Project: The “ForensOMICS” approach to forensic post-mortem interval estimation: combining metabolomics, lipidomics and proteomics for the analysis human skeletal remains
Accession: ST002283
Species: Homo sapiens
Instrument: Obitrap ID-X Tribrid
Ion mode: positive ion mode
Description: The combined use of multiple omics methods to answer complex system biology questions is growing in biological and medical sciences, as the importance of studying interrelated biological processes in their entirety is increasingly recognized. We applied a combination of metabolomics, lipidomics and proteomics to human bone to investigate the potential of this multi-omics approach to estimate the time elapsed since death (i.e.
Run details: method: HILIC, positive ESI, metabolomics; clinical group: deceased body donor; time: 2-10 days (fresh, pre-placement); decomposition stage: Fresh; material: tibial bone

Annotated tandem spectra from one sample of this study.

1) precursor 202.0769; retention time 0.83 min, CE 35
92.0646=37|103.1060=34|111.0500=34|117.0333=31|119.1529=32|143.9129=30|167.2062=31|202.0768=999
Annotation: No confident match or formula.

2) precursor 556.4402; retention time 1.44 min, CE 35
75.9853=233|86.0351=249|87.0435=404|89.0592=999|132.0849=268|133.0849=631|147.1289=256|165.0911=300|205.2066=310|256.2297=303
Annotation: C28H62NO9+; most likely C28H58O9 as [M+NH4]+. No structure assigned. Class: Organooxygen compounds. Estimated probability 0.92.
Fragment ions: 165.0911 C10H13O2+; 133.0849 C6H13O3+; 89.0592 C4H9O2+; 87.0435 C4H7O2+
Chance of each structure for C28H58O9 [M+NH4]+: Octaethylene glycol monododecyl ether, CCCCCCCCCCCCOCCOCCOCCOCCOCCOCCOCCOCCO (49%); CCCCCCOCCOCCOCCOCCOCCOCCOCCOCCOCCCCCC (14%); CCCCCCCOCCOCCOCCOCCOCCOCCOCCOCCOCCCCC (12%); not listed (25%)

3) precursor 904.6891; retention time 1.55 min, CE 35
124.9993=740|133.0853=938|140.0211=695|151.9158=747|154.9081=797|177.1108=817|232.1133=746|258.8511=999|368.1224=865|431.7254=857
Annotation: Unassigned.

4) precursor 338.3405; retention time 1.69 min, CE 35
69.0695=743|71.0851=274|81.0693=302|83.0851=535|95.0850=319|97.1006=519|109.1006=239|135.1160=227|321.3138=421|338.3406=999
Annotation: Lipid FA 22:1 amide (C22H43NO, [M+H]+), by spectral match.
Fragment ions: 338.3406 precursor; 321.3138 C22H41O+ loss of NH3; 135.1160 C10H15+; 109.1006 C8H13+; 97.1006 C7H13+; 95.0850 C7H11+; 83.0851 C6H11+; 81.0693 C6H9+; 71.0851 C5H11+; 69.0695 C5H9+

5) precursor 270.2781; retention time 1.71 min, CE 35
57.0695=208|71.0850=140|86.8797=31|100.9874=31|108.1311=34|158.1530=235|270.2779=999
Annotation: C17H36NO+; most likely C17H35NO as [M+H]+. No structure assigned. Estimated probability 0.97.
Fragment ions: 270.2779 precursor; 158.1530 C9H20NO+; 71.0850 C5H11+; 57.0695 C4H9+
Chance of each structure for C17H35NO [M+H]+: N,N-bis(2-ethylhexyl)formamide, CCCCC(CC)CN(C=O)CC(CC)CCCC (28%); N,N-dioctylformamide, CCCCCCCCN(C=O)CCCCCCCC (6%); N-octylnonanamide, CCCCCCCCNC(=O)CCCCCCCC (4%); not listed (62%)

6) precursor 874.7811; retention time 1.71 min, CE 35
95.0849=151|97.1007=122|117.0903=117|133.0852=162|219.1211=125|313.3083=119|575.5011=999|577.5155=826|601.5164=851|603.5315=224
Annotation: C55H104NO6+; most likely C55H100O6 as [M+NH4]+. No structure assigned. Estimated probability 0.94.
Fragment ions: 603.5315 C39H71O4+; 601.5164 C39H69O4+; 577.5155 C37H69O4+; 575.5011 C37H67O4+; 313.3083 C20H41O2+; 219.1211 C10H19O5+; 117.0903 C6H13O2+; 97.1007 C7H13+; 95.0849 C7H11+

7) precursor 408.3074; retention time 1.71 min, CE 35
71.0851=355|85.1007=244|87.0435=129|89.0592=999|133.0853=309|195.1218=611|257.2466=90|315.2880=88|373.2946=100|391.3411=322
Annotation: Level 4: C22H43NO4 | [M+Na]+.
Fragment ions: 315.2880 C19H39O3+ loss of C3H4NNaO; 257.2466 C16H33O2+; 87.0435 C4H7O2+; 85.1007 C6H13+; 71.0851 C5H11+

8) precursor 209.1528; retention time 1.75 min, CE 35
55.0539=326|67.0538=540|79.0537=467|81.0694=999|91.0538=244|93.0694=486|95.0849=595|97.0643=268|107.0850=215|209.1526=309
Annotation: Composition C13H21O2+; not identified further. Estimated probability 1.00.
Fragment ions: 209.1526 precursor; 107.0850 C8H11+; 97.0643 C6H9O+; 95.0849 C7H11+; 93.0694 C7H9+; 91.0538 C7H7+; 81.0694 C6H9+; 79.0537 C6H7+; 67.0538 C5H7+; 55.0539 C4H7+

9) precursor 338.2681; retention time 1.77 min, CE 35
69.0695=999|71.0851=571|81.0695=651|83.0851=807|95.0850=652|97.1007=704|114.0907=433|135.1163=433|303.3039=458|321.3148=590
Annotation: Composition C20H36NO3+; not identified further. Estimated probability 0.99.
Fragment ions: 135.1163 C10H15+; 114.0907 C6H12NO+; 97.1007 C7H13+; 95.0850 C7H11+; 83.0851 C6H11+; 81.0695 C6H9+; 71.0851 C5H11+; 69.0695 C5H9+

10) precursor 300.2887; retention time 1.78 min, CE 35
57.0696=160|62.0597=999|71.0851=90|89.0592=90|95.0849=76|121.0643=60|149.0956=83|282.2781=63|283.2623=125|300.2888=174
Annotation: Neutral formula C18H37NO2 ([M+H]+); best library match Palmitoylethanolamide, SMILES CCCCCCCCCCCCCCCC(=O)NCCO. In shorthand, NAE 16:0. The spectrum does not place double bonds or branches.
Fragment ions: 300.2888 precursor; 283.2623 C18H35O2+ loss of NH3; 282.2781 C18H36NO+ loss of H2O; 95.0849 C7H11+; 71.0851 C5H11+; 62.0597 C2H8NO+; 57.0696 C4H9+

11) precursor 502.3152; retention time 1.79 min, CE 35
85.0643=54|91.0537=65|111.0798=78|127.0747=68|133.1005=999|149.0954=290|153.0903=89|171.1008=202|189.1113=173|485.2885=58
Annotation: C29H40O6, [M+NH4]+: C(O)C(O)C1OC(c2ccc(CCC)cc2)OC2C(CCC)OC(c3ccc(CCC)cc3)OC12 or an isomer (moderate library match).
Fragment ions: 485.2885 C29H41O6+ loss of NH3; 189.1113 C9H17O4+; 171.1008 C9H15O3+; 153.0903 C9H13O2+; 149.0954 C10H13O+; 133.1005 C10H13+; 91.0537 C7H7+; 85.0643 C5H9O+

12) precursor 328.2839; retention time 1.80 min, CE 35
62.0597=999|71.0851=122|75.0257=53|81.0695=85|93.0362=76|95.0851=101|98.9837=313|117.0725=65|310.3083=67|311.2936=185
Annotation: C19H38NO3+; most likely C19H37NO3 as [M+H]+. No structure assigned. Estimated probability 0.97.
Fragment ions: 95.0851 C7H11+; 81.0695 C6H9+; 71.0851 C5H11+; 62.0597 C2H8NO+

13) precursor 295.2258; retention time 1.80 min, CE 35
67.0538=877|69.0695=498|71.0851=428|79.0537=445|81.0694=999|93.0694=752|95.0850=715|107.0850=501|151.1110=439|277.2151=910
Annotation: Composition C18H31O3+; not identified further. Estimated probability 1.00.
Fragment ions: 277.2151 C18H29O2+ loss of H2O; 151.1110 C10H15O+; 107.0850 C8H11+; 95.0850 C7H11+; 93.0694 C7H9+; 81.0694 C6H9+; 79.0537 C6H7+; 71.0851 C5H11+; 69.0695 C5H9+; 67.0538 C5H7+

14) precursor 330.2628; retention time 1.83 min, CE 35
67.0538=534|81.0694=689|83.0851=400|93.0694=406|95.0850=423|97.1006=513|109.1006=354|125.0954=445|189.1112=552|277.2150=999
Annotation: Composition C18H36NO4+; not identified further. Estimated probability 1.00.
Fragment ions: 277.2150 C18H29O2+ loss of 2 H2O + NH3; 189.1112 C9H17O4+; 125.0954 C8H13O+; 109.1006 C8H13+; 97.1006 C7H13+; 95.0850 C7H11+; 93.0694 C7H9+; 83.0851 C6H11+; 81.0694 C6H9+; 67.0538 C5H7+

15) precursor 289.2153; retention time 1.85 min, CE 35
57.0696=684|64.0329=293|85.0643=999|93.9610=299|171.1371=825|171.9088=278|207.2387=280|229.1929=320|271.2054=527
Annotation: Composition C19H29O2+; not identified further. Estimated probability 0.99.
Fragment ions: 171.1371 C10H19O2+; 85.0643 C5H9O+; 57.0696 C4H9+

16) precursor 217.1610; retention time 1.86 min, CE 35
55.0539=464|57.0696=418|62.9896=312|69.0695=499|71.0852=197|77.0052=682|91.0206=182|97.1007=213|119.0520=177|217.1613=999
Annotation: C12H25OS+; most likely C12H24OS as [M+H]+. No structure assigned. Estimated probability 0.91.
Fragment ions: 217.1613 precursor; 119.0520 C5H11OS+ loss of C7H14; 97.1007 C7H13+; 91.0206 C3H7OS+; 77.0052 C2H5OS+; 71.0852 C5H11+; 69.0695 C5H9+; 62.9896 CH3OS+; 57.0696 C4H9+; 55.0539 C4H7+
Chance of each structure for C12H24OS [M+H]+: CCCCCCCCCCCC=S=O (in silico) (10%); not listed (90%)

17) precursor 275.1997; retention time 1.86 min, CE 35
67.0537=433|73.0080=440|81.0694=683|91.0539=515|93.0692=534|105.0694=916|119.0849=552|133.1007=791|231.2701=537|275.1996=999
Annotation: Composition C18H27O2+; not identified further. Estimated probability 0.99.
Fragment ions: 275.1996 precursor; 133.1007 C10H13+; 119.0849 C9H11+; 105.0694 C8H9+; 93.0692 C7H9+; 91.0539 C7H7+; 81.0694 C6H9+; 67.0537 C5H7+

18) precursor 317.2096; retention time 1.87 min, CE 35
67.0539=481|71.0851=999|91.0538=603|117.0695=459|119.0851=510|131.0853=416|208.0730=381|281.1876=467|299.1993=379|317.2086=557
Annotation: Composition C20H29O3+; not identified further. Estimated probability 1.00.
Fragment ions: 317.2086 precursor; 299.1993 C20H27O2+ loss of H2O; 281.1876 C20H25O+ loss of 2 H2O; 131.0853 C10H11+; 119.0851 C9H11+; 117.0695 C9H9+; 91.0538 C7H7+; 71.0851 C5H11+; 67.0539 C5H7+
Chance of each structure for C20H30O4 [M+H-H2O]+: Prostaglandin J2, CCCCCC(O)C=CC1C(=O)C=CC1CC=CCCCC(=O)O (30%); not listed (70%)

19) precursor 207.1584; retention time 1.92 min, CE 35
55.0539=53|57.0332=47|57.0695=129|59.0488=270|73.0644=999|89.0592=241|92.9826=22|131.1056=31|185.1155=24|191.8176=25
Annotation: C10H23O4+; most likely C10H22O4 as [M+H]+. No structure assigned. Class: Organooxygen compounds. Estimated probability 0.98.
Fragment ions: 89.0592 C4H9O2+; 73.0644 C4H9O+; 59.0488 C3H7O+; 57.0695 C4H9+; 57.0332 C3H5O+; 55.0539 C4H7+
Chance of each structure for C10H22O4 [M+H]+: COCC(C)OCC(C)OCC(C)O (23%); 3-[3-(3-methoxypropoxy)propoxy]propan-1-ol, COCCCOCCCOCCCO (5%); 1-[1-(2-methoxypropoxy)propan-2-yloxy]propan-2-ol, COC(C)COCC(C)OCC(C)O (3%); not listed (69%)

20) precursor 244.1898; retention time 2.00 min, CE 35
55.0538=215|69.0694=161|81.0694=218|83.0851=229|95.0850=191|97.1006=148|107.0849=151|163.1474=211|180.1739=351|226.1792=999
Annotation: C13H26NO3+; most likely C13H25NO3 as [M+H]+. No structure assigned. Estimated probability 0.96.
Fragment ions: 226.1792 C13H24NO2+ loss of H2O; 180.1739 C12H22N+ loss of CH2O2 + H2O; 163.1474 C12H19+ loss of CH7NO3; 107.0849 C8H11+; 97.1006 C7H13+; 95.0850 C7H11+; 83.0851 C6H11+; 81.0694 C6H9+; 69.0694 C5H9+; 55.0538 C4H7+
Chance of each structure for C13H25NO3 [M+H]+: 13-amino-13-oxotridecanoic acid, NC(=O)CCCCCCCCCCCC(=O)O (in silico) (21%); not listed (79%)

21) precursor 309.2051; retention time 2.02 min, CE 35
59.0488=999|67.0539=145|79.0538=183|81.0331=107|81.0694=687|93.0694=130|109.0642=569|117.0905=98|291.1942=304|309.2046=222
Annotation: Composition C18H29O4+; not identified further. Estimated probability 1.00.
Fragment ions: 309.2046 precursor; 291.1942 C18H27O3+ loss of H2O; 117.0905 C6H13O2+; 109.0642 C7H9O+; 93.0694 C7H9+; 81.0694 C6H9+; 81.0331 C5H5O+; 79.0538 C6H7+; 67.0539 C5H7+; 59.0488 C3H7O+

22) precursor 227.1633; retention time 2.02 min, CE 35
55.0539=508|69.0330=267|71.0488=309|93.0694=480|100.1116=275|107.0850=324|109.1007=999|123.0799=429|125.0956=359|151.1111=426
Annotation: Composition C13H23O3+; not identified further. Estimated probability 1.00.
Fragment ions: 151.1111 C10H15O+ loss of C3H8O2; 125.0956 C8H13O+; 123.0799 C8H11O+; 109.1007 C8H13+; 107.0850 C8H11+; 93.0694 C7H9+; 71.0488 C4H7O+; 69.0330 C4H5O+; 55.0539 C4H7+

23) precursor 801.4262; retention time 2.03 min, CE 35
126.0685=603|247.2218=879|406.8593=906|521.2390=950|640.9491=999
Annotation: No confident match or formula.

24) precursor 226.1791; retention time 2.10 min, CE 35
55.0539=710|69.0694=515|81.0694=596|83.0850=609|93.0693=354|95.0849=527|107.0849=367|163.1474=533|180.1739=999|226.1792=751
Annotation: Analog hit: FA 13:1;O2 | [M+H-H2O]+ | delta -0.9840 | +HN -O. Ion formula C13H24NO2+. Probably O replaced by NH (such as acid to amide); the site is not known. The scaffold is a hypothesis.
Fragment ions: 226.1792 precursor; 180.1739 C12H22N+ loss of CH2O2; 163.1474 C12H19+ loss of CH5NO2; 107.0849 C8H11+; 95.0849 C7H11+; 93.0693 C7H9+; 83.0850 C6H11+; 81.0694 C6H9+; 69.0694 C5H9+; 55.0539 C4H7+

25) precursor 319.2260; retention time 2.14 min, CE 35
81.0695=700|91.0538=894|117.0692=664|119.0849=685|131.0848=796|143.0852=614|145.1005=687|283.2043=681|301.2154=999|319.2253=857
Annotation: Composition C20H31O3+; not identified further. Estimated probability 1.00.
Fragment ions: 319.2253 precursor; 301.2154 C20H29O2+ loss of H2O; 283.2043 C20H27O+ loss of 2 H2O; 145.1005 C11H13+; 143.0852 C11H11+; 131.0848 C10H11+; 119.0849 C9H11+; 117.0692 C9H9+; 91.0538 C7H7+; 81.0695 C6H9+

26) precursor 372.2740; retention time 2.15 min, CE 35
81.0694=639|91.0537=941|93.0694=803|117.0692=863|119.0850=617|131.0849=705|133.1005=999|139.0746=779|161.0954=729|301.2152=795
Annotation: C20H38NO5+; most likely C20H34O5 as [M+NH4]+. No structure assigned. Estimated probability 0.93.
Fragment ions: 301.2152 C20H29O2+ loss of H9NO3; 161.0954 C11H13O+; 139.0746 C8H11O2+; 133.1005 C10H13+; 131.0849 C10H11+; 119.0850 C9H11+; 117.0692 C9H9+; 93.0694 C7H9+; 91.0537 C7H7+; 81.0694 C6H9+
Chance of each structure for C20H34O5 [M+NH4]+: 13,14-dihydro-15-keto-PGF2alpha (LMFA03010027), CCCCCC(=O)CCC1C(O)CC(O)C1CC=CCCCC(=O)O (35%); not listed (65%)

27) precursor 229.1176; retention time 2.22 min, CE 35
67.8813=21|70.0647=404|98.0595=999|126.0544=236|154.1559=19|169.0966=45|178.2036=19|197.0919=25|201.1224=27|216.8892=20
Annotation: C10H17N2O4+; most likely C10H16N2O4 as [M+H]+. No structure assigned. Estimated probability 0.98.
Fragment ions: 169.0966 C8H13N2O2+ loss of C2H4O2; 126.0544 C6H8NO2+; 98.0595 C5H8NO+; 70.0647 C4H8N+
Chance of each structure for C10H16N2O4 [M+H]+: methyl 2-[[2-(2-oxopyrrolidin-1-yl)acetyl]amino]propanoate, COC(=O)C(C)NC(=O)CN1CCCC1=O (8%); COC(=O)C(C)NC(=O)C1CCCN1C=O (in silico) (5%); not listed (87%)

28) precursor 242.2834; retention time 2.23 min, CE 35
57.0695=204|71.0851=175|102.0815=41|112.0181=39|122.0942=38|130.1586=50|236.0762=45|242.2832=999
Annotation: Composition C16H36N+; not identified further. Estimated probability 1.00.
Fragment ions: 242.2832 precursor; 130.1586 C8H20N+; 71.0851 C5H11+; 57.0695 C4H9+

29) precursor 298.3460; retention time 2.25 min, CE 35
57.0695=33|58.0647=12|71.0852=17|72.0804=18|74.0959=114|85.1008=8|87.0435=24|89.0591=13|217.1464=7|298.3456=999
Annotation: Composition C20H44N+; not identified further. Estimated probability 1.00.
Fragment ions: 298.3456 precursor; 85.1008 C6H13+; 74.0959 C4H12N+; 72.0804 C4H10N+; 71.0852 C5H11+; 58.0647 C3H8N+; 57.0695 C4H9+

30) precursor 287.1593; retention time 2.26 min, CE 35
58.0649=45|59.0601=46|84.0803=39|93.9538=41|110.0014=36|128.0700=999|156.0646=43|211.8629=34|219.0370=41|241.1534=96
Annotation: C13H23N2O5+; most likely C13H22N2O5 as [M+H]+. No structure assigned. Estimated probability 0.93.
Fragment ions: 241.1534 C12H21N2O3+ loss of CH2O2; 156.0646 C7H10NO3+; 128.0700 C6H10NO2+; 59.0601 C2H7N2+; 58.0649 C3H8N+
